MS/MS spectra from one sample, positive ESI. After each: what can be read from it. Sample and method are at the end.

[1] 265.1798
large [10-100%]: 247.169 [C16H23O2+] 265.180 [precursor] 95.086 [C7H11+] 205.159 [C14H21O+] 177.164 [C13H21+] 187.148 [C14H19+] 121.101 69.071 [C5H9+] 109.101 [C8H13+] 248.173 107.086 [C8H11+] 163.075 [C10H11O2+] 145.101 201.164 [C15H21+] 219.174 [C15H23O+] 123.117 81.070 [C6H9+] 179.179 [C13H23+] 225.127 181.101 [C14H13+] 191.179 [C14H23+] 191.107 [C12H15O2+] 159.117 223.148 248.065 119.086 [C9H11+] 209.134 83.086 [C6H11+]
Interpretation: The ion is C16H25O3+. Confidence 1.00. It comes off at 437 s.

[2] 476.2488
large [10-100%]: 73.065 [C4H9O+] 176.092 [C7H14NO4+] 145.122 [C8H17O2+] 76.040 [C2H6NO2+] | small [0-10%]: 201.112 [C10H17O4+] 55.055 [C4H7+] 74.097 [C4H12N+] 83.050 [C5H7O+] 158.081 [C7H12NO3+] 74.069 146.126 177.095
Interpretation: Tentative composition C22H38NO10+. Confidence 0.51. It comes off at 438 s.

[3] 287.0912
large [10-100%]: 215.070 [C13H11O3+] 88.076 121.101 135.117 244.073 [C14H12O4+•] 243.210 109.101 81.070 [C6H9+] 95.086 123.117 142.078 [C11H10+•] 185.096 [C13H13O+] 107.086 [C8H11+] 227.200 172.088 [C12H12O+•] 93.070 [C7H9+] 228.078 [C14H12O3+•] 159.117 157.101 [C12H13+] 55.055 [C4H7+] 129.070 [C10H9+] 133.101 171.080 [C12H11O+] 287.092 [precursor] 105.070 [C8H9+] 119.086 [C9H11+] 145.101 147.117
Interpretation: The ion is C16H15O5+. Confidence 0.91. It comes off at 437 s.

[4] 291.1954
large [10-100%]: 95.086 [C7H11+] 151.112 [C10H15O+] 121.101 191.180 81.070 [C6H9+] 216.011 291.195 [precursor] 107.086 [C8H11+] 109.102 [C8H13+] 159.117 93.070 [C7H9+] 119.086 [C9H11+] 69.071 [C5H9+] 67.055 [C5H7+] 133.101 135.117 105.070 [C8H9+] 147.117 123.117 187.148 123.081 [C8H11O+] 145.101 275.200 273.185 [C18H25O2+] 131.086 135.080 [C9H11O+] 95.050 [C6H7O+] 173.133
Interpretation: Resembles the [M+H-H2O]+ spectrum of FA 18:3;O2 (m/z 293.2111); the precursor differs by -H2. That gives C18H27O3+. The scaffold is a hypothesis. It comes off at 437 s.

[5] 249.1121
large [10-100%]: 217.086 [C13H13O3+] 137.060 [C8H9O2+] 81.070 [C6H9+] 85.102 [C6H13+] 113.096 [C7H13O+] 95.086 [C7H11+] 157.065 [C11H9O+] 249.112 [precursor] 209.132 107.086 [C8H11+] 145.101 189.091 [C12H13O2+] 121.101 218.089 159.080 [C11H11O+] 93.070 [C7H9+] 131.086 109.101 [C8H13+] 105.070 [C8H9+] 133.101 175.075 [C11H11O2+] 129.070 [C10H9+] 57.071 [C4H9+] 233.154 119.086 [C9H11+] 67.055 [C5H7+] | small [0-10%]: 190.098 69.071 [C5H9+]
Interpretation: The ion is C14H17O4+. Confidence 0.91. It comes off at 436 s.

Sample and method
Source given for the study: environmental samples
Mass spectrometer: Q Exactive HF
Preparation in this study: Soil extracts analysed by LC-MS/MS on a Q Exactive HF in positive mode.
Setting: forest
Material: forest soil
Method: positive mode LC-MS/MS, Q Exactive HF
Title: Tuebingen Forest Soil Meta-Metabolome
Repository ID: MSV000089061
